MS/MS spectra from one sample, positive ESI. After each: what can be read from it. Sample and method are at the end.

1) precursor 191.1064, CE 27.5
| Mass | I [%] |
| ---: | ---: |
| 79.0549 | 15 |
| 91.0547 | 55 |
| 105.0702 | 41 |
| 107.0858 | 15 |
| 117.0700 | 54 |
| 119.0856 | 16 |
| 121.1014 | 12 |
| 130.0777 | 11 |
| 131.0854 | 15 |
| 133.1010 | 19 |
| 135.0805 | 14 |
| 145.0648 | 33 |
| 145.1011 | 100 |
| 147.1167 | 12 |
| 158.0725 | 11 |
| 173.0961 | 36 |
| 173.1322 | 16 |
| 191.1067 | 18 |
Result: Level 3: C12H14O2 | [M+H]+ | CCC=Cc1oc(O)c2c1CCC=C2 or isomer.
Assigned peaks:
- 79.0549: C6H7+ (C6H8O2 lost)
- 91.0547: C7H7+ (C5H8O2 lost)
- 105.0702: C8H9+ (C4H6O2 lost)
- 107.0858: C8H11+ (C4H4O2 lost)
- 117.0700: C9H9+ (C3H6O2 lost)
- 119.0856: C9H11+ (C3H4O2 lost)
- 121.1014: C9H13+ (C3H2O2 lost)
- 130.0777: C10H10+•
- 131.0854: C10H11+ (C2H4O2 lost)
- 145.0648: C10H9O+ (C2H6O lost)
- 145.1011: C11H13+ (CH2O2 lost)
- 158.0725: C11H10O+•
- 173.0961: C12H13O+ (H2O lost)
- 191.1067: C12H15O2+ precursor

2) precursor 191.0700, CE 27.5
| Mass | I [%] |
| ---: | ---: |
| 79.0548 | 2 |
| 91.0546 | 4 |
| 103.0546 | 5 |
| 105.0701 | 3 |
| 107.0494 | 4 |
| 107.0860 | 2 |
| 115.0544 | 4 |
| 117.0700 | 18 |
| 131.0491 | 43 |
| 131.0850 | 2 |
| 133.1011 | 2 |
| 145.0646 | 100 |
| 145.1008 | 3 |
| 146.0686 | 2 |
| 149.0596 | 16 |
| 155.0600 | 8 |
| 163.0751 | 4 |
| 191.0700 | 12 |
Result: Composition C11H11O3+; not identified further. Confidence 1.00.
Assigned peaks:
- 103.0546: C8H7+ (C3H4O3 lost)
- 107.0494: C7H7O+ (C4H4O2 lost)
- 117.0700: C9H9+ (C2H2O3 lost)
- 131.0491: C9H7O+ (C2H4O2 lost)
- 145.0646: C10H9O+ (CH2O2 lost)
- 149.0596: C9H9O2+ (C2H2O lost)
- 163.0751: C10H11O2+ (CO lost)
- 191.0700: C11H11O3+ precursor

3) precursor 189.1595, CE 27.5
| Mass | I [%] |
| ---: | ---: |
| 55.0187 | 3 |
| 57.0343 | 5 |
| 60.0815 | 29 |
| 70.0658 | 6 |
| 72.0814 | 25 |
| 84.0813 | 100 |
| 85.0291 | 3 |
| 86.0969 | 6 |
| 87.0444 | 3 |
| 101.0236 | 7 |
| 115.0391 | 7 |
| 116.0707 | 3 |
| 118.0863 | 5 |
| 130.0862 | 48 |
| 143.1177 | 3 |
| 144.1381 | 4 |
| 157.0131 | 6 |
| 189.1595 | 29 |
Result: Composition C9H21N2O2+; not identified further. Class: Carboxylic acids and derivatives. Confidence 1.00.
Assigned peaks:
- 57.0343: C3H5O+ (C6H16N2O lost)
- 60.0815: C3H10N+ (C6H11NO2 lost)
- 70.0658: C4H8N+ (C5H13NO2 lost)
- 72.0814: C4H10N+ (C5H11NO2 lost)
- 84.0813: C5H10N+ (C4H11NO2 lost)
- 86.0969: C5H12N+ (C4H9NO2 lost)
- 118.0863: C5H12NO2+ (C4H9N lost)
- 130.0862: C6H12NO2+ (C3H9N lost)
- 189.1595: C9H21N2O2+ precursor

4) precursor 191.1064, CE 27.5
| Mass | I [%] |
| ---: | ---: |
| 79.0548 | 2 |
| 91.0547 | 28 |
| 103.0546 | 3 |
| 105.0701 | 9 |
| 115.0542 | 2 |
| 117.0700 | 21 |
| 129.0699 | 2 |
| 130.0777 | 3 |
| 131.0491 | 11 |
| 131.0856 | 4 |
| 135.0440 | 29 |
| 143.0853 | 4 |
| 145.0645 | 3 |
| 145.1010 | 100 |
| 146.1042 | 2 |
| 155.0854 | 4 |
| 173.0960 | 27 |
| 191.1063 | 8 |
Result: Neutral formula C12H14O2 ([M+H]+); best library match Butylphthalide, SMILES CCCCC1OC(=O)c2ccccc21. (Organoheterocyclic compounds > Benzofurans). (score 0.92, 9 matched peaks).
Assigned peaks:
- 91.0547: C7H7+ benzyl/tropylium
- 105.0701: C8H9+ (C4H6O2 lost)
- 117.0700: C9H9+ (C3H6O2 lost)
- 131.0491: C9H7O+ (C3H8O lost)
- 135.0440: C8H7O2+ (*C1OC(=O)c2ccccc21)
- 143.0853: C11H11+ (CH4O2 lost)
- 145.1010: C11H13+ (CH2O2 lost)
- 155.0854: C12H11+ (2 H2O lost)
- 173.0960: C12H13O+ (H2O lost)
- 191.1063: C12H15O2+ precursor

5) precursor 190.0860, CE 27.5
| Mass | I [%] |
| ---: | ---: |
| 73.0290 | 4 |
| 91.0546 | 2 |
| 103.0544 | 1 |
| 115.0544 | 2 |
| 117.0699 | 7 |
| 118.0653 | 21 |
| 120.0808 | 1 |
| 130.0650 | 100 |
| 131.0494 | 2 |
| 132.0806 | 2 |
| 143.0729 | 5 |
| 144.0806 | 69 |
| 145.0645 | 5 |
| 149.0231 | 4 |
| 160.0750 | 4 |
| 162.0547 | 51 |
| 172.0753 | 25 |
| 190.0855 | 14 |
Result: C11H12NO2+; most likely C11H11NO2 as [M+H]+. No structure assigned. Class: Indoles and derivatives. Confidence 0.88.
Possible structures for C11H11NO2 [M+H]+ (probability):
- 2-hydroxy-3-(1H-indol-3-yl)propanal, O=CC(O)Cc1c[nH]c2ccccc12 0.25
- 2-hydroxy-3-(1H-indol-2-yl)propanal, O=CC(O)Cc1cc2ccccc2[nH]1 0.05
- something else 0.70
Assigned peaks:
- 73.0290: C3H5O2+ (C8H7N lost)
- 117.0699: C9H9+ (C2H3NO2 lost)
- 118.0653: C8H8N+ (C3H4O2 lost)
- 130.0650: C9H8N+ (C2H4O2 lost)
- 144.0806: C10H10N+ (CH2O2 lost)
- 145.0645: C10H9O+ (CH3NO lost)
- 162.0547: C9H8NO2+ (C2H4 lost)
- 172.0753: C11H10NO+ (H2O lost)
- 190.0855: C11H12NO2+ precursor

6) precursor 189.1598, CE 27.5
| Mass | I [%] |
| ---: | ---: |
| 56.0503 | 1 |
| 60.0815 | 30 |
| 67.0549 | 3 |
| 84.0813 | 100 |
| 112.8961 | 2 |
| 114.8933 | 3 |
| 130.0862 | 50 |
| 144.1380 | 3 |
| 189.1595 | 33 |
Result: Composition C9H21N2O2+; not identified further. Class: Carboxylic acids and derivatives. Confidence 1.00.
Assigned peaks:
- 60.0815: C3H10N+ (C6H11NO2 lost)
- 84.0813: C5H10N+ (C4H11NO2 lost)
- 130.0862: C6H12NO2+ (C3H9N lost)
- 189.1595: C9H21N2O2+ precursor

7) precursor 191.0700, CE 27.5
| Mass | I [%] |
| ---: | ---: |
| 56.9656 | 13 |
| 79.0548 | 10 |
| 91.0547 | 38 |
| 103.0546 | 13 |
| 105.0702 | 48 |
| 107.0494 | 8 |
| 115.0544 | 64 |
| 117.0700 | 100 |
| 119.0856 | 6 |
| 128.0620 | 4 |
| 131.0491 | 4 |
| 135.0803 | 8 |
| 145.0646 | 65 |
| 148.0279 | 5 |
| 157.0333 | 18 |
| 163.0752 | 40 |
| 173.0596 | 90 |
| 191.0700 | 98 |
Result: Composition C11H11O3+; not identified further. Confidence 1.00.
Assigned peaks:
- 79.0548: C6H7+ (C5H4O3 lost)
- 91.0547: C7H7+ (C4H4O3 lost)
- 103.0546: C8H7+ (C3H4O3 lost)
- 105.0702: C8H9+ (C3H2O3 lost)
- 107.0494: C7H7O+ (C4H4O2 lost)
- 115.0544: C9H7+ (C2H4O3 lost)
- 117.0700: C9H9+ (C2H2O3 lost)
- 119.0856: C9H11+ (C2O3 lost)
- 135.0803: C9H11O+ (C2O2 lost)
- 145.0646: C10H9O+ (CH2O2 lost)
- 163.0752: C10H11O2+ (CO lost)
- 173.0596: C11H9O2+ (H2O lost)
- 191.0700: C11H11O3+ precursor

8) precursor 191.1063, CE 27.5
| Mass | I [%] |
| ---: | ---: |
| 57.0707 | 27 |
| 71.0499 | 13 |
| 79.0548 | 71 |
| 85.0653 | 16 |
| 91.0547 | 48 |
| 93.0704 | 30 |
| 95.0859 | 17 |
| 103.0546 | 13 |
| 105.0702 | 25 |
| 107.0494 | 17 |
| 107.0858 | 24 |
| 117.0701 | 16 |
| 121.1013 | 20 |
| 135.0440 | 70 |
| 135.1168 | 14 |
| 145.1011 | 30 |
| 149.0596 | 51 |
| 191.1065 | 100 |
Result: Level 3: C12H14O2 | [M+H]+ | CCC=Cc1oc(O)c2c1CCC=C2 or isomer.
Assigned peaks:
- 79.0548: C6H7+ (C6H8O2 lost)
- 91.0547: C7H7+ (C5H8O2 lost)
- 93.0704: C7H9+ (C5H6O2 lost)
- 103.0546: C8H7+ (C4H8O2 lost)
- 105.0702: C8H9+ (C4H6O2 lost)
- 107.0494: C7H7O+ (C5H8O lost)
- 107.0858: C8H11+ (C4H4O2 lost)
- 117.0701: C9H9+ (C3H6O2 lost)
- 121.1013: C9H13+ (C3H2O2 lost)
- 135.0440: C8H7O2+ (C4H8 lost)
- 135.1168: C10H15+ (C2O2 lost)
- 145.1011: C11H13+ (CH2O2 lost)
- 149.0596: C9H9O2+ (C3H6 lost)
- 191.1065: C12H15O2+ precursor

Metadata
Organism listed for the study: Coriandrum sativum
Acquired on: Q Exactive
Data set: Reference metabolome of Coriandrum sativum, several tissues, redundant spectra removed
